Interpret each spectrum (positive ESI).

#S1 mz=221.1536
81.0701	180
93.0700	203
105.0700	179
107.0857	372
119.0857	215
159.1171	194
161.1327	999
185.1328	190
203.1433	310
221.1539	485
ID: Likely formula C14H20O2 ([M+H]+, ion C14H21O2+). RT 5.1 min.
Peak formulas, by exact mass: m/z 81.0701 C6H9+; m/z 93.0700 C7H9+; m/z 105.0700 C8H9+; m/z 107.0857 C8H11+; m/z 119.0857 C9H11+; m/z 159.1171 C12H15+ loss of C2H6O2; m/z 161.1327 C12H17+ loss of C2H4O2; m/z 185.1328 C14H17+ loss of 2 H2O; m/z 203.1433 C14H19O+ loss of H2O; m/z 221.1539 C14H21O2+ precursor

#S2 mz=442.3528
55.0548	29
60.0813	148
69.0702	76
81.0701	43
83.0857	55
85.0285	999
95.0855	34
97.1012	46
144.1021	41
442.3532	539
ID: Lipid: CAR 18:1;O (C25H47NO5, [M+H]+). RT 5.2 min.
Peak formulas, by exact mass: m/z 60.0813 C3H10N+; m/z 69.0702 C5H9+; m/z 81.0701 C6H9+; m/z 83.0857 C6H11+; m/z 85.0285 C4H5O2+; m/z 97.1012 C7H13+; m/z 144.1021 C7H14NO2+; m/z 442.3532 C25H48NO5+ precursor

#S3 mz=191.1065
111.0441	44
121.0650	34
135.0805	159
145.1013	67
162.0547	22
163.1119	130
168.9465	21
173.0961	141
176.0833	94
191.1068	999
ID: Composition C12H15O2+; not identified further. RT 5.2 min.
Peak formulas, by exact mass: m/z 111.0441 C6H7O2+ loss of C6H8; m/z 121.0650 C8H9O+ loss of C4H6O; m/z 135.0805 C9H11O+ loss of C3H4O; m/z 145.1013 C11H13+ loss of CH2O2; m/z 163.1119 C11H15O+ loss of CO; m/z 173.0961 C12H13O+ loss of H2O; m/z 176.0833 C11H12O2+•; m/z 191.1068 C12H15O2+ precursor

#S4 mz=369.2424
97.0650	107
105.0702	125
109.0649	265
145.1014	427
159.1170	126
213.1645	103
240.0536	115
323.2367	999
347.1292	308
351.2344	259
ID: Composition C24H33O3+; not identified further. RT 5.1 min.
Peak formulas, by exact mass: m/z 97.0650 C6H9O+; m/z 105.0702 C8H9+; m/z 109.0649 C7H9O+; m/z 145.1014 C11H13+; m/z 159.1170 C12H15+; m/z 213.1645 C16H21+; m/z 323.2367 C23H31O+ loss of CH2O2

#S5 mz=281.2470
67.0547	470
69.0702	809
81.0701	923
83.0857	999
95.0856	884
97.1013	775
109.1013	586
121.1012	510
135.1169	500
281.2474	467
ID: Composition C18H33O2+; not identified further. Likely class: Fatty Acyls. RT 5.1 min.
Peak formulas, by exact mass: m/z 67.0547 C5H7+; m/z 69.0702 C5H9+; m/z 81.0701 C6H9+; m/z 83.0857 C6H11+; m/z 95.0856 C7H11+; m/z 97.1013 C7H13+; m/z 109.1013 C8H13+; m/z 121.1012 C9H13+; m/z 135.1169 C10H15+; m/z 281.2474 C18H33O2+ precursor

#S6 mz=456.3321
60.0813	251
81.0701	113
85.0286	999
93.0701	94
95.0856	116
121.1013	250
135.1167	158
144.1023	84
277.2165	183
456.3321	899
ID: CAR 18:2;O2, C25H45NO6, [M+H]+; acylcarnitine by its class-specific fragments. RT 5.1 min.
Peak formulas, by exact mass: m/z 60.0813 C3H10N+; m/z 81.0701 C6H9+; m/z 85.0286 C4H5O2+; m/z 93.0701 C7H9+; m/z 95.0856 C7H11+; m/z 121.1013 C9H13+; m/z 135.1167 C10H15+; m/z 144.1023 C7H14NO2+; m/z 277.2165 C18H29O2+; m/z 456.3321 C25H46NO6+ precursor

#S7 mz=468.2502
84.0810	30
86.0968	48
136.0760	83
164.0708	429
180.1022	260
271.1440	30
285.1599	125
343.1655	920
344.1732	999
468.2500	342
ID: No annotation. RT 5.1 min.

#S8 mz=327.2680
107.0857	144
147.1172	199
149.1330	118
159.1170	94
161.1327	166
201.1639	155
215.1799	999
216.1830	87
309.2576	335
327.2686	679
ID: Composition C23H35O+; not identified further. RT 5.1 min.
Peak formulas, by exact mass: m/z 107.0857 C8H11+; m/z 147.1172 C11H15+; m/z 149.1330 C11H17+; m/z 159.1170 C12H15+; m/z 161.1327 C12H17+; m/z 201.1639 C15H21+; m/z 215.1799 C16H23+; m/z 309.2576 C23H33+ loss of H2O; m/z 327.2686 C23H35O+ precursor
Structure candidates for C23H34O [M+H]+, most likely first: C=C1C=CCC23CCC4C(CCC5CC(O)CCC54C)C2CCC13: 7%; C#CC(C)C1CCC2C3CC=C4CC(O)CCC4(C)C3CCC12C: 6%; CC1CC(O)CC2CCC3=C4CCC5CCCCC5C4=CCC3C12: 3%; something else: 84%

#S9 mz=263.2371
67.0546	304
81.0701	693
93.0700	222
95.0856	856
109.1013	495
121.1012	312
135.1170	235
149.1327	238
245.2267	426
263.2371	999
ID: Composition C18H31O+; not identified further. RT 5.1 min.
Peak formulas, by exact mass: m/z 67.0546 C5H7+; m/z 81.0701 C6H9+; m/z 93.0700 C7H9+; m/z 95.0856 C7H11+; m/z 109.1013 C8H13+; m/z 121.1012 C9H13+; m/z 135.1170 C10H15+; m/z 149.1327 C11H17+; m/z 245.2267 C18H29+ loss of H2O; m/z 263.2371 C18H31O+ precursor

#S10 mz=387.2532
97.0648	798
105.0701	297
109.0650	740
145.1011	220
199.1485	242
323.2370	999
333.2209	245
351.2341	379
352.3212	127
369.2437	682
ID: Composition C24H35O4+; not identified further. Likely class: Steroids and steroid derivatives. RT 5.0 min.
Peak formulas, by exact mass: m/z 97.0648 C6H9O+; m/z 105.0701 C8H9+; m/z 109.0650 C7H9O+; m/z 145.1011 C11H13+; m/z 199.1485 C15H19+; m/z 323.2370 C23H31O+ loss of CH2O2 + H2O; m/z 333.2209 C24H29O+ loss of 3 H2O; m/z 369.2437 C24H33O3+ loss of H2O

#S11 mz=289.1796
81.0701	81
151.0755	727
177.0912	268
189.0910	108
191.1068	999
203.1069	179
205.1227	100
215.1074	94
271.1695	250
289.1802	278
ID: Composition C18H25O3+; not identified further. RT 5.2 min.
Peak formulas, by exact mass: m/z 81.0701 C6H9+; m/z 151.0755 C9H11O2+; m/z 177.0912 C11H13O2+; m/z 189.0910 C12H13O2+; m/z 191.1068 C12H15O2+ loss of C6H10O; m/z 203.1069 C13H15O2+ loss of C5H10O; m/z 205.1227 C13H17O2+ loss of C5H8O; m/z 215.1074 C14H15O2+ loss of C4H10O; m/z 271.1695 C18H23O2+ loss of H2O; m/z 289.1802 C18H25O3+ precursor

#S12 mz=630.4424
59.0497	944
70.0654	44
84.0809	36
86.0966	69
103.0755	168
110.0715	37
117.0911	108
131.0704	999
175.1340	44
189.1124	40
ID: Likely formula C30H60O12 ([M+NH4]+, ion C30H64NO12+). RT 5.2 min.
Peak formulas, by exact mass: m/z 59.0497 C3H7O+; m/z 103.0755 C5H11O2+; m/z 117.0911 C6H13O2+; m/z 131.0704 C6H11O3+; m/z 189.1124 C9H17O4+
Structure candidates for C30H60O12 [M+NH4]+, most likely first: CC(O)COC(C)COC(C)COC(C)COC(C)COC(C)COC(C)COC(C)COC(C)COC(C)C(=O)O (in silico): 11%; CC(O)COC(C)COC(C)COC(C)COC(C)COC(C)COC(C)COC(C)COC(C)COCCC(=O)O: 4%; something else: 85%

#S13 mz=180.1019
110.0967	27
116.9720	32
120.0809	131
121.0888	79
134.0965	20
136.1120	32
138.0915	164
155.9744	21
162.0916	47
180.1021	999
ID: Composition C10H14NO2+; not identified further. RT 5.1 min.
Peak formulas, by exact mass: m/z 110.0967 C7H12N+ loss of C3H2O2; m/z 120.0809 C8H10N+ loss of C2H4O2; m/z 121.0888 C8H11N+•; m/z 134.0965 C9H12N+ loss of CH2O2; m/z 136.1120 C9H14N+ loss of CO2; m/z 138.0915 C8H12NO+ loss of C2H2O; m/z 162.0916 C10H12NO+ loss of H2O; m/z 180.1021 C10H14NO2+ precursor

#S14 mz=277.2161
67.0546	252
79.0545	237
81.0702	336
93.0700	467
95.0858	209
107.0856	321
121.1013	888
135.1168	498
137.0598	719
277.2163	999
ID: Composition C18H29O2+; not identified further. RT 5.0 min.
Peak formulas, by exact mass: m/z 67.0546 C5H7+; m/z 79.0545 C6H7+; m/z 81.0702 C6H9+; m/z 93.0700 C7H9+; m/z 95.0858 C7H11+; m/z 107.0856 C8H11+; m/z 121.1013 C9H13+; m/z 135.1168 C10H15+; m/z 137.0598 C8H9O2+; m/z 277.2163 C18H29O2+ precursor

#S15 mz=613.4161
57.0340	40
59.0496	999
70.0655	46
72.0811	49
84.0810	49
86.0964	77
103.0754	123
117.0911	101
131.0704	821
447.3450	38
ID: Composition C30H61O12+; not identified further. Another ion of the same compound would help confirm this. RT 5.3 min.
Peak formulas, by exact mass: m/z 57.0340 C3H5O+; m/z 59.0496 C3H7O+; m/z 103.0754 C5H11O2+; m/z 117.0911 C6H13O2+; m/z 131.0704 C6H11O3+

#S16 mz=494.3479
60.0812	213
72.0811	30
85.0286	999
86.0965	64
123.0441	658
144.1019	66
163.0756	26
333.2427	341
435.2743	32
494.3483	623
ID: CAR 21:4;O2, C28H47NO6, [M+H]+; acylcarnitine by its class-specific fragments. RT 5.2 min.
Peak formulas, by exact mass: m/z 60.0812 C3H10N+; m/z 85.0286 C4H5O2+; m/z 86.0965 C5H12N+; m/z 123.0441 C7H7O2+; m/z 144.1019 C7H14NO2+; m/z 333.2427 C21H33O3+; m/z 494.3483 C28H48NO6+ precursor

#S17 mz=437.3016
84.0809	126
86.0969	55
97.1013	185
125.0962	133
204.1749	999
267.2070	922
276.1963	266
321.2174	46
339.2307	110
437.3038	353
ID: Composition C24H41N2O5+; not identified further. RT 4.9 min.
Peak formulas, by exact mass: m/z 84.0809 C5H10N+; m/z 86.0969 C5H12N+; m/z 97.1013 C7H13+; m/z 125.0962 C8H13O+; m/z 204.1749 C14H22N+; m/z 267.2070 C15H27N2O2+; m/z 276.1963 C17H26NO2+; m/z 321.2174 C18H29N2O3+; m/z 437.3038 C24H41N2O5+ precursor

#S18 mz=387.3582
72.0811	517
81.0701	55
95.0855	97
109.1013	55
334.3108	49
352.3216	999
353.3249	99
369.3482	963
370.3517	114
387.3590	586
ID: Likely formula C22H46N2O3 ([M+H]+, ion C22H47N2O3+). RT 5.2 min.
Peak formulas, by exact mass: m/z 72.0811 C4H10N+; m/z 81.0701 C6H9+; m/z 95.0855 C7H11+; m/z 109.1013 C8H13+; m/z 334.3108 C22H40NO+ loss of 2 H2O + NH3; m/z 352.3216 C22H42NO2+ loss of H2O + NH3; m/z 369.3482 C22H45N2O2+ loss of H2O; m/z 387.3590 C22H47N2O3+ precursor
Structure candidates for C22H46N2O3 [M+H]+, most likely first: CCCCCCCCC(O)C(O)CCCCCCCC(=O)NCCCCN (in silico): 11%; something else: 89%

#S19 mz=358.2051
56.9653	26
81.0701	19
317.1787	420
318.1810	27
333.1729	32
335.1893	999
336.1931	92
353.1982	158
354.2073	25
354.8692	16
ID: Not annotated. RT 4.9 min.

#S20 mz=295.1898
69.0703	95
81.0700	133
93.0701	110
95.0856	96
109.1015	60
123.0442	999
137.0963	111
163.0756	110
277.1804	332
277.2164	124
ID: Composition C17H27O4+; not identified further. RT 5.1 min.
Peak formulas, by exact mass: m/z 69.0703 C5H9+; m/z 81.0700 C6H9+; m/z 93.0701 C7H9+; m/z 95.0856 C7H11+; m/z 109.1015 C8H13+; m/z 123.0442 C7H7O2+; m/z 137.0963 C9H13O+; m/z 163.0756 C10H11O2+; m/z 277.1804 C17H25O3+ loss of H2O

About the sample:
Sample origin: Mus musculus
Acquired on: Q Exactive
Sample metadata: method: reverse phase C18, positive ESI, Q Exactive; material: caecum; extract: methanol-water (1:1)
Study: ABX 3D Mouse Plates 1-16
Repository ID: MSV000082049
